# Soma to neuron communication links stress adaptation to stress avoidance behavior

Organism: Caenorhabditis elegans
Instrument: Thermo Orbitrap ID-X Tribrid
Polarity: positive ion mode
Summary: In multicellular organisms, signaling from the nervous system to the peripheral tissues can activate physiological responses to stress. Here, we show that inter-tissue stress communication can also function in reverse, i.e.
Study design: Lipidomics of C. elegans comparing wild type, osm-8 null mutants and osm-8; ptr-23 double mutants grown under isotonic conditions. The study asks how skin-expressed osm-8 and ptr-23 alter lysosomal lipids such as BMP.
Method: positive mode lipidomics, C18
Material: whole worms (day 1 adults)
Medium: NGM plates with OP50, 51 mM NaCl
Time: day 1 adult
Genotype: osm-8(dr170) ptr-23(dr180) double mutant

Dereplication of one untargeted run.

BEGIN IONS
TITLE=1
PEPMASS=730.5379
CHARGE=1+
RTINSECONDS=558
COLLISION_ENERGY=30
86.096 2
125.000 1
184.073 100 C5H15NO4P+
185.076 2
730.536 1 C40H77NO8P+ precursor
END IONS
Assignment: Ion formula C40H77NO8P+; adduct and structure open. Class: Glycerophospholipids.

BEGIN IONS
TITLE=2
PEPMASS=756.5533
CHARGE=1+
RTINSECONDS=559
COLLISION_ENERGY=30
86.096 3
125.000 1
184.073 100 C5H15NO4P+
185.076 1
756.554 1 C42H79NO8P+ precursor
END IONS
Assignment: Ion C42H79NO8P+, likely [M+H]+ of C42H78NO8P; structure open. Class: Glycerophospholipids.

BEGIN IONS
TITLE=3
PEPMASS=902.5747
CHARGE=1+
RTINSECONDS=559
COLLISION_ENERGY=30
95.086 15 C7H11+
99.021 6 CH8O3P+
109.101 10 C8H13+
121.102 7 C9H13+
184.075 8
197.136 7
341.304 71 C21H41O3+
405.217 7 C23H34O4P+
572.823 7
598.553 7 C40H72NO2+
625.519 100 C41H69O4+
626.527 9
727.522 6
745.390 7 C37H62O13P+
END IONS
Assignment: Level 3: PI 38:5 | C47H81O13P | [M+NH4]+.

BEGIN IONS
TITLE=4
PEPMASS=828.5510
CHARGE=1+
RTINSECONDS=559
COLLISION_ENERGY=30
91.054 1
95.085 2
107.086 1
109.101 1
117.070 1
119.086 1
131.086 1
146.982 61 C2H5NaO4P+
184.073 10
185.076 1
337.273 3
339.288 2
467.252 2
489.236 2
623.504 11 C41H67O4+
624.508 2
645.485 100
646.490 11
769.477 26 C43H71NaO8P+ (loss of C3H9N)
770.480 3
828.550 14 C46H80NNaO8P+ precursor
END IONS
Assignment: Ion C46H80NNaO8P+, likely [M+Na]+ of C46H80NO8P; structure open.

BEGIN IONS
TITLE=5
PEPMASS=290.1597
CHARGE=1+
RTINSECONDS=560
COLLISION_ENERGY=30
127.076 63 C7H11O2+
169.086 100 C9H13O3+
219.104 45
227.129 74
END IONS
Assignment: Ion formula C13H24NO6+; adduct and structure open.

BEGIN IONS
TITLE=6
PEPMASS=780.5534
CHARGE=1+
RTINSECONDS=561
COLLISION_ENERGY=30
86.096 3
125.000 2
184.073 100 C5H15NO4P+
185.076 1
780.553 1 C44H79NO8P+ precursor
END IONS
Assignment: Ion C44H79NO8P+, likely [M+H]+ of C44H78NO8P; structure open. Class: Glycerophospholipids.

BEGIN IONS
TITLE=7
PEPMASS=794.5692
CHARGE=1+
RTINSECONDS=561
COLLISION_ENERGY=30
86.096 3
125.000 2
184.073 100 C5H15NO4P+
185.076 1
794.571 1 C45H81NO8P+ precursor
END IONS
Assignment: Ion C45H81NO8P+, likely [M+H]+ of C45H80NO8P; structure open.

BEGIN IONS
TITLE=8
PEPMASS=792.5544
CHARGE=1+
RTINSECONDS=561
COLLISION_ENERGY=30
86.096 6 C5H12N+
107.086 1
146.982 8
184.073 100 C5H15NO4P+
185.078 2
195.022 1
201.818 1
304.109 1
462.842 1
608.478 4 C36H67NO4P+
609.478 7
623.503 2
733.472 4
792.554 3 C45H79NO8P+ precursor
END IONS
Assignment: Tentative composition C45H79NO8P+.

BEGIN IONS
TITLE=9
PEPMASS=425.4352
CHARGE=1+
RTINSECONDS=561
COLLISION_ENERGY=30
57.070 34 C4H9+
67.054 16 C5H7+
69.070 27 C5H9+
71.086 26 C5H11+
81.070 52 C6H9+
83.085 51 C6H11+
95.085 94 C7H11+
97.101 71 C7H13+
109.101 100 C8H13+
111.117 39 C8H15+
112.986 14
123.117 50 C9H15+
125.133 18
137.133 24 C10H17+
208.252 13
236.276 11
389.415 17
END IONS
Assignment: Ion C28H57O2+, likely [M+H]+ of C28H56O2; structure open.
Candidates for C28H56O2 [M+H]+, with the chance of each: 0.05 octacos-11-ene-1,28-diol, OCCCCCCCCCCC=CCCCCCCCCCCCCCCCCO | 0.04 16-hydroxy-26-methylheptacosan-2-one, CC(=O)CCCCCCCCCCCCCC(O)CCCCCCCCCC(C)C | 0.04 octacos-10-ene-1,12-diol, CCCCCCCCCCCCCCCCC(O)C=CCCCCCCCCCO | 0.03 5-hydroxyoctacosan-9-one, CCCCCCCCCCCCCCCCCCCC(=O)CCCC(O)CCCC | 0.84 something else

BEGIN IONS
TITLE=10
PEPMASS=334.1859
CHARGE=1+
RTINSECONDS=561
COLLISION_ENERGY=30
97.065 100 C6H9O+
101.060 55 C5H9O2+
113.060 74 C6H9O2+
131.070 73 C6H11O3+
247.008 50
END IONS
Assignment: Ion formula C15H28NO7+; adduct and structure open.

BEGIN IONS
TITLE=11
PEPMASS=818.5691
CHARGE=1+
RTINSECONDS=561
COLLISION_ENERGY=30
86.096 4 C5H12N+
146.982 3
162.957 3
168.956 1
184.042 2
184.052 4
184.073 100 C5H15NO4P+
185.076 2
635.489 3
636.366 2
END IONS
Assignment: Ion C47H81NO8P+, likely [M+H]+ of C47H80NO8P; structure open.

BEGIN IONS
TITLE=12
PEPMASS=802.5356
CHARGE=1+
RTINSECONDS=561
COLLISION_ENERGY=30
86.096 18 C5H12N+
109.102 3
114.041 3
146.982 65 C2H5NaO4P+
158.104 3
184.072 15
313.274 8
334.780 4
487.223 7
597.487 13 C39H65O4+
619.470 100
620.478 10
743.460 32 C41H69NaO8P+ (loss of C3H9N)
744.458 4
802.546 14
END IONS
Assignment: Ion C44H78NNaO8P+, likely [M+Na]+ of C44H78NO8P; structure open.

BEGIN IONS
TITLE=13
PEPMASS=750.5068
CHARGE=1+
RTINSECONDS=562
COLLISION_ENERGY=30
81.070 14 C6H9+
83.086 5 C6H11+
91.054 9 C7H7+
93.070 10 C7H9+
95.086 16 C7H11+
97.101 5 C7H13+
107.085 6 C8H11+
109.101 9 C8H13+
117.070 6 C9H9+
119.086 8 C9H11+
121.101 9 C9H13+
131.086 7 C10H11+
135.117 9 C10H15+
149.132 6 C11H17+
159.117 5 C12H15+
163.148 6 C12H19+
201.164 7 C15H21+
251.238 5
325.273 72 C20H37O3+
328.266 9
609.488 100 C40H65O4+
610.495 11 C36H69NO4P+
END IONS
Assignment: Level 3: PE 37:6 | C42H72NO8P | [M+H]+.

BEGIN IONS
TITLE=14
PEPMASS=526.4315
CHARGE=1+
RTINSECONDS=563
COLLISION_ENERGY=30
89.060 95
113.861 27
133.086 100
177.112 29
325.361 27
327.202 34 C14H31O8+
367.317 30
END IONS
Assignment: Ion C27H60NO8+, likely [M+NH4]+ of C27H56O8; structure open. Class: Organooxygen compounds.
Candidates for C27H56O8 [M+NH4]+, with the chance of each: 0.19 CCCCCCCCCCCCCOCCOCCOCCOCCOCCOCCOCCO | 0.10 CCCCCCCCCCCC(C)OCCOCCOCCOCCOCCOCCOCCO (in silico) | 0.71 something else

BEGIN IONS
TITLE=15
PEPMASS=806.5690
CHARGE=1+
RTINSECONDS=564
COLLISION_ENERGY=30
86.096 3
125.000 2
184.073 100 C5H15NO4P+
806.568 1 C46H81NO8P+ precursor
END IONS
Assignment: [M+H]+ of PC 38:6, C46H80NO8P.

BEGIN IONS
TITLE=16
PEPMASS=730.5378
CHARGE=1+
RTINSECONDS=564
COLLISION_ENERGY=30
86.096 3
124.999 1
184.073 100 C5H15NO4P+
185.076 2
730.534 1 C40H77NO8P+ precursor
END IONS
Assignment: Ion formula C40H77NO8P+; adduct and structure open.

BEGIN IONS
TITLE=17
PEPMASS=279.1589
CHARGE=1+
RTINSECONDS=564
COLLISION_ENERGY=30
147.123 4
149.023 100 C8H5O3+
150.905 5
161.894 4
226.810 4
249.118 5
END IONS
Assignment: Ion C16H23O4+, likely [M+H]+ of C16H22O4; structure open. Class: Benzene and substituted derivatives.
Candidates for C16H22O4 [M+H]+, with the chance of each: 0.30 Dibutyl phthalate, CCCCOC(=O)c1ccccc1C(=O)OCCCC | 0.04 Diisobutyl phthalate, CC(C)COC(=O)c1ccccc1C(=O)OCC(C)C | 0.04 Octyl hydrogen phthalate, CCCCCCCCOC(=O)c1ccccc1C(=O)O | 0.62 something else

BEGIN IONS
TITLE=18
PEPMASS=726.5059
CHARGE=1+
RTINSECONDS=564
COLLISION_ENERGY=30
81.070 14 C6H9+
93.070 8 C7H9+
95.085 9 C7H11+
97.101 8 C7H13+
105.069 9 C8H9+
119.085 11 C9H11+
127.124 8
163.955 6
184.073 17 C5H15NO4P+
216.161 7
275.702 7
299.259 6
501.144 6
585.487 100 C38H65O4+
END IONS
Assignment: Ion formula C40H73NO8P+; adduct and structure open.

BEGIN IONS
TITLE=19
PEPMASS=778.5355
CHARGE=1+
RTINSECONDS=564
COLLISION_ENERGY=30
86.096 22 C5H12N+
146.982 62 C2H5NaO4P+
184.074 100
378.995 15
518.565 14 C36H72N+
573.499 24
595.469 68
719.464 29
778.531 21 C42H78NNaO8P+ precursor
END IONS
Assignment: Ion formula C42H78NNaO8P+; adduct and structure open.

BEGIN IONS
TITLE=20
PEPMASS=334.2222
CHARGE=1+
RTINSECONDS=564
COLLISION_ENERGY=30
69.070 100 C5H9+
97.065 96 C6H9O+
101.060 99 C5H9O2+
113.059 97 C6H9O2+
131.070 80 C6H11O3+
END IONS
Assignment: Ion formula C16H32NO6+; adduct and structure open.

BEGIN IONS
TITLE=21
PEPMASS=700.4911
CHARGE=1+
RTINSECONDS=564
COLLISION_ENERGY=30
95.086 21 C7H11+
135.116 17 C10H15+
229.107 17 C11H17O5+
336.183 15
559.474 100
END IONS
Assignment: [M+H]+ of PE 33:3, C38H70NO8P (rule-based lipid annotation).

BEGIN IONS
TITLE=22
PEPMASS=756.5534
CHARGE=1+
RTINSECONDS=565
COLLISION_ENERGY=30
86.096 3
125.000 2
184.073 100 C5H15NO4P+
185.076 1
756.554 2 C42H79NO8P+ precursor
END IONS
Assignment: Ion C42H79NO8P+, likely [M+H]+ of C42H78NO8P; structure open. Class: Glycerophospholipids.

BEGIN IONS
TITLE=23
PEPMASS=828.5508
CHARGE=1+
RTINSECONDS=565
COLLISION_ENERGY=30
91.054 1
95.085 2
109.101 1
119.086 1
121.101 1
131.086 1
146.982 57 C2H5NaO4P+
184.073 6
339.290 6
467.253 2
487.225 3
623.504 10
624.506 1
645.485 100
646.489 11
769.477 27 C43H71NaO8P+ (loss of C3H9N)
770.484 3
828.549 14 C46H80NNaO8P+ precursor
END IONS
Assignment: Ion C46H80NNaO8P+, likely [M+Na]+ of C46H80NO8P; structure open.

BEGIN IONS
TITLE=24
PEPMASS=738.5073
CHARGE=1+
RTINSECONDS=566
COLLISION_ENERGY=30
81.043 26
214.908 22
524.258 23
579.645 23
597.487 100 C39H65O4+
686.664 22
END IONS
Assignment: [M+H]+ of PE 36:5, C41H72NO8P (rule-based lipid annotation). Sum composition; the individual chains are not resolved.

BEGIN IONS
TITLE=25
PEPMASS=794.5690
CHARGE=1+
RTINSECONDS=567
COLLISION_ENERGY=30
86.096 3
125.000 2
184.073 100 C5H15NO4P+
185.076 1
794.571 1 C45H81NO8P+ precursor
END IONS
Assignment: Ion C45H81NO8P+, likely [M+H]+ of C45H80NO8P; structure open. Class: Glycerophospholipids.
